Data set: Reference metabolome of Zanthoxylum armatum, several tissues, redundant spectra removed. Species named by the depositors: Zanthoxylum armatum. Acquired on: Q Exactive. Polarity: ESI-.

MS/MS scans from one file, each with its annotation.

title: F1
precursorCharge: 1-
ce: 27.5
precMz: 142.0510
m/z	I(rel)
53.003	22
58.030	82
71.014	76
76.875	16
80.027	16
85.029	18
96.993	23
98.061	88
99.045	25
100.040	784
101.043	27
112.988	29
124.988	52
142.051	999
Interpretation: C6H8NO3-; most likely C6H9NO3 as [M-H]-. No structure assigned.
Peaks: 58.030 = C2H4NO- loss of C4H4O2 | 71.014 = C3H3O2- loss of C3H5NO | 98.061 = C5H8NO- loss of CO2 | 100.040 = C4H6NO2- loss of C2H2O | 142.051 = C6H8NO3- precursor
Possible structures for C6H9NO3 [M-H]- (probability): 1-acetylazetidine-2-carboxylic acid, CC(=O)N1CCC1C(=O)O 0.16 | 2-acetamidobut-2-enoic acid, CC=C(NC(C)=O)C(=O)O 0.08 | 1-acetamidocyclopropane-1-carboxylic acid, CC(=O)NC1(C(=O)O)CC1 0.03 | not listed 0.73

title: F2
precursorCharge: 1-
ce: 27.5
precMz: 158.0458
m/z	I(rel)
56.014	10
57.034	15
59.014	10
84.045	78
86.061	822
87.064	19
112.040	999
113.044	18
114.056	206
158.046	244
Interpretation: The ion is C6H8NO4-.
Peaks: 84.045 = C4H6NO- loss of C2H2O3 | 86.061 = C4H8NO- loss of C2O3 | 112.040 = C5H6NO2- loss of CH2O2 | 114.056 = C5H8NO2- loss of CO2 | 158.046 = C6H8NO4- precursor

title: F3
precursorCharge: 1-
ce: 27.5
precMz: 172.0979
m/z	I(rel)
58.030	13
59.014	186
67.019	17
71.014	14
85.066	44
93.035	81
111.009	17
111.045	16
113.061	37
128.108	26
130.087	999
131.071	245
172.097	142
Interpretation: The ion is C8H14NO3-. Class: Carboxylic acids and derivatives.
Peaks: 59.014 = C2H3O2- | 85.066 = C5H9O- loss of C3H5NO2 | 93.035 = C6H5O- loss of C2H9NO2 | 130.087 = C6H12NO2- loss of C2H2O | 131.071 = C6H11O3- loss of C2H3N | 172.097 = C8H14NO3- precursor

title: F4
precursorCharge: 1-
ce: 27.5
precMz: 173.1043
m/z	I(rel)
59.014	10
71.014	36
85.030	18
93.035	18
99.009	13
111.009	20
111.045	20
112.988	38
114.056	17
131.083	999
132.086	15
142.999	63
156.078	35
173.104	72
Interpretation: Arginine, NC(N)=NCCCC(N)C(=O)O; C6H14N4O2, [M-H]-. No standard was run.
Peaks: 131.083 = C5H11N2O2- loss of CH2N2 | 173.104 = C6H13N4O2- precursor
Possible structures for C6H14N4O2 [M-H]- (probability): Arginine, NC(N)=NCCCC(N)C(=O)O 0.91 | not listed 0.09

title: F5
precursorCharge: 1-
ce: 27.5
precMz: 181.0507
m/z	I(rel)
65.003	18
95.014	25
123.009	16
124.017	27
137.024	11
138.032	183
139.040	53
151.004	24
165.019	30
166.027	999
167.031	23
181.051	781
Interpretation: The ion is C9H9O4-. Class: Organooxygen compounds.
Peaks: 138.032 = C7H6O3-• | 139.040 = C7H7O3- loss of C2H2O | 166.027 = C8H6O4-• | 181.051 = C9H9O4- precursor

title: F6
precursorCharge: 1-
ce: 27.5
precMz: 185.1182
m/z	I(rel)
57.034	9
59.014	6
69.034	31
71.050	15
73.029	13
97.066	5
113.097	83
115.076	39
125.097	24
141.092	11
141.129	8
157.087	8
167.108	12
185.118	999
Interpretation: The ion is C10H17O3-.
Peaks: 57.034 = C3H5O- | 59.014 = C2H3O2- | 69.034 = C4H5O- | 71.050 = C4H7O- | 73.029 = C3H5O2- | 97.066 = C6H9O- loss of C4H8O2 | 113.097 = C7H13O- loss of C3H4O2 | 115.076 = C6H11O2- loss of C4H6O | 125.097 = C8H13O- loss of C2H4O2 | 141.092 = C8H13O2- loss of C2H4O | 141.129 = C9H17O- loss of CO2 | 157.087 = C8H13O3- loss of C2H4 | 167.108 = C10H15O2- loss of H2O | 185.118 = C10H17O3- precursor

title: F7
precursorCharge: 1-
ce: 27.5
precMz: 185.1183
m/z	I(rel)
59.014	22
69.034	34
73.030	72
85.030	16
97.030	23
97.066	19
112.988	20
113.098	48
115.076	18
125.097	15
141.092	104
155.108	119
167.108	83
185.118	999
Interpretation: The ion is C10H17O3-.
Peaks: 59.014 = C2H3O2- | 69.034 = C4H5O- | 73.030 = C3H5O2- | 85.030 = C4H5O2- | 97.030 = C5H5O2- loss of C5H12O | 97.066 = C6H9O- loss of C4H8O2 | 113.098 = C7H13O- loss of C3H4O2 | 115.076 = C6H11O2- loss of C4H6O | 125.097 = C8H13O- loss of C2H4O2 | 141.092 = C8H13O2- loss of C2H4O | 155.108 = C9H15O2- loss of CH2O | 167.108 = C10H15O2- loss of H2O | 185.118 = C10H17O3- precursor

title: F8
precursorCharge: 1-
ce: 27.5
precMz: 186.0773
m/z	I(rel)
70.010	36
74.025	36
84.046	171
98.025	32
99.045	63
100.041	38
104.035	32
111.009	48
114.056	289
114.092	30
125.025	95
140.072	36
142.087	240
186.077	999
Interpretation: The ion is C8H12NO4-.
Peaks: 74.025 = C2H4NO2- | 84.046 = C4H6NO- | 98.025 = C4H4NO2- loss of C4H8O2 | 99.045 = C5H7O2- loss of C3H5NO2 | 100.041 = C4H6NO2- loss of C4H6O2 | 104.035 = C3H6NO3- loss of C5H6O | 111.009 = C5H3O3- loss of C3H9NO | 114.056 = C5H8NO2- loss of C3H4O2 | 114.092 = C6H12NO- loss of C2O3 | 125.025 = C6H5O3- loss of C2H7NO | 140.072 = C7H10NO2- loss of CH2O2 | 142.087 = C7H12NO2- loss of CO2 | 186.077 = C8H12NO4- precursor

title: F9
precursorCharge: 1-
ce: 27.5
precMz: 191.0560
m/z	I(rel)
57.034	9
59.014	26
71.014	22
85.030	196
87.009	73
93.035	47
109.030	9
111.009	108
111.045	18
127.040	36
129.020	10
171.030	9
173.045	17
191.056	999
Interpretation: C7H12O6, seen as [M-H]-. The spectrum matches Quinic acid, O=C(O)C1(O)CC(O)C(O)C(O)C1 (MSI level 2). (Organic oxygen compounds > Organooxygen compounds).
Peaks: 59.014 = C2H3O2- acetate or sugar cross-ring ion | 71.014 = C3H3O2- | 85.030 = C4H5O2- | 87.009 = C3H3O3- | 93.035 = C6H5O- loss of CH6O5 | 109.030 = C6H5O2- loss of CH6O4 | 111.045 = C6H7O2- loss of CH4O4 | 127.040 = C6H7O3- loss of CH2O2 + H2O | 173.045 = C7H9O5- loss of H2O | 191.056 = C7H11O6- precursor

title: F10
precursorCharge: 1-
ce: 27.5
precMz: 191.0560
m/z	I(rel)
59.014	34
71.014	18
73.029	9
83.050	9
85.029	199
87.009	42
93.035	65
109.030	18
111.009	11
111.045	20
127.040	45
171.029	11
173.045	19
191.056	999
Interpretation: [M-H]- of Quinic acid (C7H12O6); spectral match. OC1CC(O)(C(=O)O)CC(O)C1O. Belongs to Organic oxygen compounds / Organooxygen compounds.
Peaks: 59.014 = C2H3O2- acetate or sugar cross-ring ion | 71.014 = C3H3O2- | 73.029 = C3H5O2- | 83.050 = C5H7O- | 85.029 = C4H5O2- | 87.009 = C3H3O3- | 93.035 = C6H5O- loss of CH6O5 | 109.030 = C6H5O2- loss of CH6O4 | 111.045 = C6H7O2- loss of CH4O4 | 127.040 = C6H7O3- loss of CH2O2 + H2O | 173.045 = C7H9O5- loss of H2O | 191.056 = C7H11O6- precursor

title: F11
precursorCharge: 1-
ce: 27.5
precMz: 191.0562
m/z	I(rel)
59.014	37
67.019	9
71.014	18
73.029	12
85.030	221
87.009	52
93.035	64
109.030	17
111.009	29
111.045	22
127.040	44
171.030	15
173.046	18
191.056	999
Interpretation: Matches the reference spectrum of Quinic acid. Formula C7H12O6, ion [M-H]-, structure O=C(O)C1(O)CC(O)C(O)C(O)C1.
Peaks: 59.014 = C2H3O2- acetate or sugar cross-ring ion | 67.019 = C4H3O- | 71.014 = C3H3O2- | 73.029 = C3H5O2- | 85.030 = C4H5O2- | 87.009 = C3H3O3- | 93.035 = C6H5O- loss of CH6O5 | 109.030 = C6H5O2- loss of CH6O4 | 111.045 = C6H7O2- loss of CH4O4 | 127.040 = C6H7O3- loss of CH2O2 + H2O | 173.046 = C7H9O5- loss of H2O | 191.056 = C7H11O6- precursor

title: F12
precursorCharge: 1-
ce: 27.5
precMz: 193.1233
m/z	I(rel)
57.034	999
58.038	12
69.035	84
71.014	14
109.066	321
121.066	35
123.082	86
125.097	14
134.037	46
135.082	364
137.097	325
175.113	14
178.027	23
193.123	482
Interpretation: The ion is C12H17O2-. Class: Organooxygen compounds.
Peaks: 57.034 = C3H5O- | 69.035 = C4H5O- | 109.066 = C7H9O- loss of C5H8O | 123.082 = C8H11O- loss of C4H6O | 135.082 = C9H11O- loss of C3H6O | 137.097 = C9H13O- loss of C3H4O | 193.123 = C12H17O2- precursor

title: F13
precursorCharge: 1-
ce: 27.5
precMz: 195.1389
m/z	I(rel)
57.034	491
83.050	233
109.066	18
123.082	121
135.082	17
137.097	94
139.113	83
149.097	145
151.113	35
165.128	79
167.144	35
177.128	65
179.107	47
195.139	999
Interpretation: The ion is C12H19O2-.
Peaks: 57.034 = C3H5O- | 83.050 = C5H7O- | 123.082 = C8H11O- loss of C4H8O | 137.097 = C9H13O- loss of C3H6O | 139.113 = C9H15O- loss of C3H4O | 149.097 = C10H13O- loss of C2H6O | 151.113 = C10H15O- loss of C2H4O | 165.128 = C11H17O- loss of CH2O | 167.144 = C11H19O- loss of CO | 177.128 = C12H17O- loss of H2O | 179.107 = C11H15O2- loss of CH4 | 195.139 = C12H19O2- precursor

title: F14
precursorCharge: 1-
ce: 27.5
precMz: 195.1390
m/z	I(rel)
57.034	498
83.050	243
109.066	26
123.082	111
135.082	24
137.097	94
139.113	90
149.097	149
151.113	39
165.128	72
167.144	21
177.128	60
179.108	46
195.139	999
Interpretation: The ion is C12H19O2-.
Peaks: 57.034 = C3H5O- | 83.050 = C5H7O- | 109.066 = C7H9O- loss of C5H10O | 123.082 = C8H11O- loss of C4H8O | 135.082 = C9H11O- loss of C3H8O | 137.097 = C9H13O- loss of C3H6O | 139.113 = C9H15O- loss of C3H4O | 149.097 = C10H13O- loss of C2H6O | 151.113 = C10H15O- loss of C2H4O | 165.128 = C11H17O- loss of CH2O | 167.144 = C11H19O- loss of CO | 177.128 = C12H17O- loss of H2O | 179.108 = C11H15O2- loss of CH4 | 195.139 = C12H19O2- precursor

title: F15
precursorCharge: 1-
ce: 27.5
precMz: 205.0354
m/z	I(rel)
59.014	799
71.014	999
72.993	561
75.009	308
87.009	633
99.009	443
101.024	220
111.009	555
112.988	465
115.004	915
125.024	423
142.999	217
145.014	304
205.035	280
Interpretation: The ion is C7H9O7-.
Peaks: 59.014 = C2H3O2- | 71.014 = C3H3O2- | 72.993 = C2HO3- | 75.009 = C2H3O3- | 87.009 = C3H3O3- | 99.009 = C4H3O3- | 101.024 = C4H5O3- | 111.009 = C5H3O3- loss of C2H6O4 | 112.988 = C4HO4- loss of C3H8O3 | 115.004 = C4H3O4- loss of C3H6O3 | 125.024 = C6H5O3- loss of CH4O4 | 142.999 = C5H3O5- loss of C2H6O2 | 145.014 = C5H5O5- loss of C2H4O2 | 205.035 = C7H9O7- precursor

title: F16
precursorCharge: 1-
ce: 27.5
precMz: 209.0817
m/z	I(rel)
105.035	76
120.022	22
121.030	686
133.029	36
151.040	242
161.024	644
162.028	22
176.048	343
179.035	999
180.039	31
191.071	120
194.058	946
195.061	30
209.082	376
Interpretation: The ion is C11H13O4-. Class: Phenols.
Peaks: 105.035 = C7H5O- | 121.030 = C7H5O2- loss of C4H8O2 | 151.040 = C8H7O3- loss of C3H6O | 161.024 = C9H5O3- loss of C2H8O | 176.048 = C10H8O3-• | 179.035 = C9H7O4- loss of C2H6 | 191.071 = C11H11O3- loss of H2O | 194.058 = C10H10O4-• | 209.082 = C11H13O4- precursor

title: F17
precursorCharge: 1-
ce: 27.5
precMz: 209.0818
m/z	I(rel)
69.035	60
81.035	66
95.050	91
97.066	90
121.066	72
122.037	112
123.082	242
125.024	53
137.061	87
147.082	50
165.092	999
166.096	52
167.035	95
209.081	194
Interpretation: The ion is C11H13O4-.
Peaks: 69.035 = C4H5O- | 81.035 = C5H5O- | 95.050 = C6H7O- | 97.066 = C6H9O- | 121.066 = C8H9O- loss of C3H4O3 | 122.037 = C7H6O2-• | 123.082 = C8H11O- loss of C3H2O3 | 125.024 = C6H5O3- loss of C5H8O | 137.061 = C8H9O2- loss of C3H4O2 | 147.082 = C10H11O- loss of CH2O3 | 165.092 = C10H13O2- loss of CO2 | 167.035 = C8H7O4- loss of C3H6 | 209.081 = C11H13O4- precursor

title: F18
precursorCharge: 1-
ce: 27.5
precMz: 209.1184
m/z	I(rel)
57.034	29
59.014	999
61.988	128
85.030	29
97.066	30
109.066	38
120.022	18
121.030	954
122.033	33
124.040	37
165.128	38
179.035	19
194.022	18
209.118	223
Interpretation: The ion is C12H17O3-.
Peaks: 59.014 = C2H3O2- | 121.030 = C7H5O2- loss of C5H12O | 209.118 = C12H17O3- precursor

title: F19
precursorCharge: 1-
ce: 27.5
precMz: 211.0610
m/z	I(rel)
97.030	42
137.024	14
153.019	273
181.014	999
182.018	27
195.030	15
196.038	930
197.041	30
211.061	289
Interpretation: The ion is C10H11O5-. Class: Organooxygen compounds.
Peaks: 97.030 = C5H5O2- | 153.019 = C7H5O4- loss of C3H6O | 181.014 = C8H5O5- loss of C2H6 | 196.038 = C9H8O5-• | 211.061 = C10H11O5- precursor

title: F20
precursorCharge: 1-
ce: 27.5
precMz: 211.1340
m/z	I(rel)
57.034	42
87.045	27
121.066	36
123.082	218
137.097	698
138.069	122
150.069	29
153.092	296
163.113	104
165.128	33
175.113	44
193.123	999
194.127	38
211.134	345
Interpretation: The ion is C12H19O3-.
Peaks: 57.034 = C3H5O- | 123.082 = C8H11O- loss of C4H8O2 | 137.097 = C9H13O- loss of C3H6O2 | 138.069 = C8H10O2-• | 153.092 = C9H13O2- loss of C3H6O | 163.113 = C11H15O- loss of CH4O2 | 175.113 = C12H15O- loss of 2 H2O | 193.123 = C12H17O2- loss of H2O | 211.134 = C12H19O3- precursor

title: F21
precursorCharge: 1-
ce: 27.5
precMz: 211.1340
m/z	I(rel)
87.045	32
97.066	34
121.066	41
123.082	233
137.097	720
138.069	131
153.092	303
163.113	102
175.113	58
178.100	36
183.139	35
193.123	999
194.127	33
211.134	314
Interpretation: The ion is C12H19O3-.
Peaks: 121.066 = C8H9O- loss of C4H10O2 | 123.082 = C8H11O- loss of C4H8O2 | 137.097 = C9H13O- loss of C3H6O2 | 138.069 = C8H10O2-• | 153.092 = C9H13O2- loss of C3H6O | 163.113 = C11H15O- loss of CH4O2 | 175.113 = C12H15O- loss of 2 H2O | 193.123 = C12H17O2- loss of H2O | 211.134 = C12H19O3- precursor

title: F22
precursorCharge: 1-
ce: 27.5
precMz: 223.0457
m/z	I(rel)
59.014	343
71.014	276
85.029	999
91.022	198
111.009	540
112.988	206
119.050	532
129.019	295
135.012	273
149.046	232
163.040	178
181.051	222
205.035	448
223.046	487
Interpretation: C7H11O8-; most likely C7H12O8 as [M-H]-. No structure assigned.
Peaks: 59.014 = C2H3O2- | 71.014 = C3H3O2- | 85.029 = C4H5O2- | 111.009 = C5H3O3- | 112.988 = C4HO4- | 129.019 = C5H5O4- loss of C2H6O4 | 149.046 = C5H9O5- loss of C2H2O3 | 205.035 = C7H9O7- loss of H2O | 223.046 = C7H11O8- precursor
Possible structures for C7H12O8 [M-H]- (probability): 2,3,5-trihydroxy-4-methoxyhexanedioic acid, COC(C(O)C(=O)O)C(O)C(O)C(=O)O 0.12 | 2,3,4-trihydroxy-5-methoxyhexanedioic acid, COC(C(=O)O)C(O)C(O)C(O)C(=O)O (in silico) 0.03 | not listed 0.85

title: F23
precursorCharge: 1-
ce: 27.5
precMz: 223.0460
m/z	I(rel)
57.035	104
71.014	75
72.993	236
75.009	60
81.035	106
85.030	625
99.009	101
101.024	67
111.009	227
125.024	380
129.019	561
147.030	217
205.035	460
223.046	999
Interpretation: C7H11O8-; most likely C7H12O8 as [M-H]-. No structure assigned. Class: Organooxygen compounds.
Peaks: 57.035 = C3H5O- | 71.014 = C3H3O2- | 72.993 = C2HO3- | 75.009 = C2H3O3- | 81.035 = C5H5O- | 85.030 = C4H5O2- | 99.009 = C4H3O3- | 101.024 = C4H5O3- | 111.009 = C5H3O3- | 125.024 = C6H5O3- loss of CH6O5 | 129.019 = C5H5O4- loss of C2H6O4 | 147.030 = C5H7O5- loss of C2H4O3 | 205.035 = C7H9O7- loss of H2O | 223.046 = C7H11O8- precursor
Possible structures for C7H12O8 [M-H]- (probability): 2,3,5-trihydroxy-4-methoxyhexanedioic acid, COC(C(O)C(=O)O)C(O)C(O)C(=O)O 0.40 | 2,3,5,6-tetrahydroxyheptanedioic acid, O=C(O)C(O)C(O)CC(O)C(O)C(=O)O 0.05 | 2,3,4,5-tetrahydroxy-3-methylhexanedioic acid, CC(O)(C(O)C(=O)O)C(O)C(O)C(=O)O 0.04 | 2,3,4,5-tetrahydroxy-2-methylhexanedioic acid, CC(O)(C(=O)O)C(O)C(O)C(O)C(=O)O 0.03 | not listed 0.48

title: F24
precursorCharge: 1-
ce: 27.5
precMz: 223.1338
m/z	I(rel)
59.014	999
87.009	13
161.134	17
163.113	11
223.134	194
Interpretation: The ion is C13H19O3-.
Peaks: 59.014 = C2H3O2- | 223.134 = C13H19O3- precursor

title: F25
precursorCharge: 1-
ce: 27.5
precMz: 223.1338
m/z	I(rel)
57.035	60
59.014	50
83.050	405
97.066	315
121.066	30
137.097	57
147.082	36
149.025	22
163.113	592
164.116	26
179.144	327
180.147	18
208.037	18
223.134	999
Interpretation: The ion is C13H19O3-.
Peaks: 57.035 = C3H5O- | 59.014 = C2H3O2- | 83.050 = C5H7O- | 97.066 = C6H9O- | 121.066 = C8H9O- | 137.097 = C9H13O- loss of C4H6O2 | 147.082 = C10H11O- loss of C3H8O2 | 163.113 = C11H15O- loss of C2H4O2 | 179.144 = C12H19O- loss of CO2 | 223.134 = C13H19O3- precursor

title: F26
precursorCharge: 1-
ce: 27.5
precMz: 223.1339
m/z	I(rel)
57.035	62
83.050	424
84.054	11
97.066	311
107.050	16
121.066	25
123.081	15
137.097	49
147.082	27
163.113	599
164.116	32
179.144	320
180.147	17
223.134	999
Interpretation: The ion is C13H19O3-.
Peaks: 57.035 = C3H5O- | 83.050 = C5H7O- | 97.066 = C6H9O- | 121.066 = C8H9O- | 137.097 = C9H13O- loss of C4H6O2 | 147.082 = C10H11O- loss of C3H8O2 | 163.113 = C11H15O- loss of C2H4O2 | 179.144 = C12H19O- loss of CO2 | 223.134 = C13H19O3- precursor

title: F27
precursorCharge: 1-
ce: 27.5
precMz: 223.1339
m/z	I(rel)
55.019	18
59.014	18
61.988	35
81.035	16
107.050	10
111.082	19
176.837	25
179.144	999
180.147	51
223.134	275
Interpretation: The ion is C13H19O3-.
Peaks: 179.144 = C12H19O- loss of CO2 | 223.134 = C13H19O3- precursor

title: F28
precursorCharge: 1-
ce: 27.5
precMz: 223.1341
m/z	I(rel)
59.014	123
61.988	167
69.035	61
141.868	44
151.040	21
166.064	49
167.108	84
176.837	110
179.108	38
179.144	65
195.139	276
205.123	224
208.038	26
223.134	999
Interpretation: The ion is C13H19O3-. Class: Fatty Acyls.
Peaks: 59.014 = C2H3O2- | 69.035 = C4H5O- | 151.040 = C8H7O3- loss of C5H12 | 166.064 = C9H10O3-• | 167.108 = C10H15O2- loss of C3H4O | 179.108 = C11H15O2- loss of C2H4O | 179.144 = C12H19O- loss of CO2 | 195.139 = C12H19O2- loss of CO | 205.123 = C13H17O2- loss of H2O | 223.134 = C13H19O3- precursor

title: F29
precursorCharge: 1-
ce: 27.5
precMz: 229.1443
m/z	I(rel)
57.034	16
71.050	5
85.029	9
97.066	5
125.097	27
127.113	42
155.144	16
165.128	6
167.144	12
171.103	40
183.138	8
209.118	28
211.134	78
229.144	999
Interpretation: The ion is C12H21O4-.
Peaks: 57.034 = C3H5O- | 71.050 = C4H7O- | 85.029 = C4H5O2- | 97.066 = C6H9O- | 125.097 = C8H13O- | 127.113 = C8H15O- | 155.144 = C10H19O- loss of C2H2O3 | 165.128 = C11H17O- loss of CH2O2 + H2O | 167.144 = C11H19O- loss of CH2O3 | 171.103 = C9H15O3- loss of C3H6O | 211.134 = C12H19O3- loss of H2O | 229.144 = C12H21O4- precursor

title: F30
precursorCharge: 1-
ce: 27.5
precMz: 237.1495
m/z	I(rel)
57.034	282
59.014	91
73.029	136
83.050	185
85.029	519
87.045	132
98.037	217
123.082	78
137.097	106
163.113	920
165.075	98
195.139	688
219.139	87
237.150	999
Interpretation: The ion is C14H21O3-.
Peaks: 57.034 = C3H5O- | 59.014 = C2H3O2- | 73.029 = C3H5O2- | 83.050 = C5H7O- | 85.029 = C4H5O2- | 87.045 = C4H7O2- | 123.082 = C8H11O- | 137.097 = C9H13O- | 163.113 = C11H15O- loss of C3H6O2 | 195.139 = C12H19O2- loss of C2H2O | 219.139 = C14H19O2- loss of H2O | 237.150 = C14H21O3- precursor

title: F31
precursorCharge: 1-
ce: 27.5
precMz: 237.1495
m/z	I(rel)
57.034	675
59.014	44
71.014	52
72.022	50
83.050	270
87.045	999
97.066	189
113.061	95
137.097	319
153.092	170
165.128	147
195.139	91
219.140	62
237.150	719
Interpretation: C14H21O3-; most likely C14H22O3 as [M-H]-. No structure assigned.
Peaks: 57.034 = C3H5O- | 59.014 = C2H3O2- | 71.014 = C3H3O2- | 83.050 = C5H7O- | 87.045 = C4H7O2- | 97.066 = C6H9O- | 113.061 = C6H9O2- | 137.097 = C9H13O- | 153.092 = C9H13O2- loss of C5H8O | 165.128 = C11H17O- loss of C3H4O2 | 195.139 = C12H19O2- loss of C2H2O | 219.140 = C14H19O2- loss of H2O | 237.150 = C14H21O3- precursor

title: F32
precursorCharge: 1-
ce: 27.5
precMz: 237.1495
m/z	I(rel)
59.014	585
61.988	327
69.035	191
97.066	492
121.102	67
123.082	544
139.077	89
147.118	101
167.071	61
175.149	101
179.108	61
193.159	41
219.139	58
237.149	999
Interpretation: The ion is C14H21O3-.
Peaks: 59.014 = C2H3O2- | 69.035 = C4H5O- | 97.066 = C6H9O- | 121.102 = C9H13- | 123.082 = C8H11O- | 139.077 = C8H11O2- loss of C6H10O | 147.118 = C11H15- loss of C3H6O3 | 167.071 = C9H11O3- loss of C5H10 | 175.149 = C13H19- loss of CH2O3 | 179.108 = C11H15O2- loss of C3H6O | 219.139 = C14H19O2- loss of H2O | 237.149 = C14H21O3- precursor

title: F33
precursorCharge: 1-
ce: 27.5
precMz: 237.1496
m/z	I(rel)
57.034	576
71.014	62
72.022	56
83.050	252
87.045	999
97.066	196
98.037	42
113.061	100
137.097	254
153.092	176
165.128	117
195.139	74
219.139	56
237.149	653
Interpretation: C14H21O3-; most likely C14H22O3 as [M-H]-. No structure assigned.
Peaks: 57.034 = C3H5O- | 71.014 = C3H3O2- | 83.050 = C5H7O- | 87.045 = C4H7O2- | 97.066 = C6H9O- | 113.061 = C6H9O2- | 137.097 = C9H13O- | 153.092 = C9H13O2- loss of C5H8O | 165.128 = C11H17O- loss of C3H4O2 | 195.139 = C12H19O2- loss of C2H2O | 237.149 = C14H21O3- precursor
